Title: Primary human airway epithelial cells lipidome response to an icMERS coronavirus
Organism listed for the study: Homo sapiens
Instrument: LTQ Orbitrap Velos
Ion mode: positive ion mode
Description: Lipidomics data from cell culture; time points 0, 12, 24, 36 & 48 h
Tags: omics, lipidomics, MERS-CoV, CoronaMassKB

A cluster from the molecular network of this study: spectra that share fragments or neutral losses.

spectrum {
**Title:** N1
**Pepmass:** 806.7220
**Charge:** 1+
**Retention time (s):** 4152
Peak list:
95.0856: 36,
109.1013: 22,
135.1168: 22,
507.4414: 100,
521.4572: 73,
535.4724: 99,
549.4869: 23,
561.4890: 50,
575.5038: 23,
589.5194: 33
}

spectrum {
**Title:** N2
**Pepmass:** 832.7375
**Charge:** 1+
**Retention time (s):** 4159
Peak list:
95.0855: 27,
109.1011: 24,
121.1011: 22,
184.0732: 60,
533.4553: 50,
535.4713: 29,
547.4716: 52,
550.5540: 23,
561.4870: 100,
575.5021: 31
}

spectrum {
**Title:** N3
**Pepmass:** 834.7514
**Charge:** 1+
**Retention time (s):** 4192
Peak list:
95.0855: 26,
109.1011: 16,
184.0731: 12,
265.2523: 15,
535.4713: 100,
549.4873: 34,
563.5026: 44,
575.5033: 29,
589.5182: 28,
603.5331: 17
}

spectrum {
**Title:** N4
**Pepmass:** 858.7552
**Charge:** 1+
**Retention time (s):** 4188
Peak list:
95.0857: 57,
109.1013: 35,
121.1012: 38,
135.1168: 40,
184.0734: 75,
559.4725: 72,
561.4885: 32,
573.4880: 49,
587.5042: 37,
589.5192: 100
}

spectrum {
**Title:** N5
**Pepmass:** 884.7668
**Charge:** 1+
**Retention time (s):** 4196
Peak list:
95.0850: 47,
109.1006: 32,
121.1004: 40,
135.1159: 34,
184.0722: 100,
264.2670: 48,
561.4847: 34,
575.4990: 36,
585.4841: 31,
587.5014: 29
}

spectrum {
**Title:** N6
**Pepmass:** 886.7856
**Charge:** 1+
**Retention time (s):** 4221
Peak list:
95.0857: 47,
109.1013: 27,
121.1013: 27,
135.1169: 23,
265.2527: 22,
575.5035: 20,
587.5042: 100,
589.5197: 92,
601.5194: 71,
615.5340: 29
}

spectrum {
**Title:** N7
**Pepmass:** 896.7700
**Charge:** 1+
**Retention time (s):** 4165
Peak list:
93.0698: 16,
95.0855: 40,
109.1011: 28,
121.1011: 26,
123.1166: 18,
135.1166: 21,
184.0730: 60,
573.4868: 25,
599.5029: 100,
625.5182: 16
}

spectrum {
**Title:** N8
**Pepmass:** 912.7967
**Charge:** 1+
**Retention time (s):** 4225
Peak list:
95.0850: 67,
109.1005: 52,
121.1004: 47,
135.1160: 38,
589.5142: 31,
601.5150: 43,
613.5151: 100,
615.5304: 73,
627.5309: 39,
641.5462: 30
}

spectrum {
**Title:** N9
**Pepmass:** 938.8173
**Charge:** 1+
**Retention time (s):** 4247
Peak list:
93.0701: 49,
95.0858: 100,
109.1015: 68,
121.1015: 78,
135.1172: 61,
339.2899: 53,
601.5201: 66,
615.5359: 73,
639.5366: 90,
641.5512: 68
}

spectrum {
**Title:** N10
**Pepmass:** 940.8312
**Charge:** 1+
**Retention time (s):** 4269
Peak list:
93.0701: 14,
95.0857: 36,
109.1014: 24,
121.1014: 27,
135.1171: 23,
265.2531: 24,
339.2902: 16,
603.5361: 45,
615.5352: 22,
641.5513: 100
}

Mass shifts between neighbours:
N4 to N6: +28.0304, +C2H4
N4 to N5: +26.0116, +C2H2
N6 to N8: +26.0111, +C2H2
N3 to N6: +52.0342, +C4H4
N1 to N6: +80.0635, +C6H8
N5 to N7: +12.0032, +C
N8 to N9: +26.0206, +C2H2
N2 to N3: +2.0139, +H2
N9 to N10: +2.0140, +H2

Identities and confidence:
N4: Fragments: 589.5192 C38H69O4+, 573.4880 C37H65O4+, 559.4725 C36H63O4+, 95.0857 C7H11+. Level 3: TG 51:4 | C54H96O6 | [M+NH4]+.
N6: triacylglycerol; TG 53:4; C56H100O6; [M+NH4]+. Sum composition; the individual chains are not resolved.
N5: Formula only (level 4): ion C56H102NO6+; adduct uncertain.
N8: triacylglycerol; TG 55:5; C58H102O6; [M+NH4]+.
N3: Peaks explained: 563.5026 C36H67O4+, 535.4713 C34H63O4+. Lipid: TG 49:2 (C52H96O6, [M+NH4]+). Only the total of carbons and double bonds is known.
N1: Assigned ions: 561.4890 C36H65O4+, 535.4724 C34H63O4+, 521.4572 C33H61O4+, 507.4414 C32H59O4+. Ion formula C50H96NO6+; adduct and structure open.
N7: [M+NH4]+ of TG 54:6, C57H98O6 (rule-based lipid annotation).
N9: Ion formula C60H108NO6+; adduct and structure open.
N2: Formula only (level 4): ion C52H98NO6+; adduct uncertain.
N10: Assigned ions: 641.5513 C42H73O4+, 603.5361 C39H71O4+, 121.1014 C9H13+, 95.0857 C7H11+. [M+NH4]+ of TG 57:5, C60H106O6 (rule-based lipid annotation). Only the total of carbons and double bonds is known.
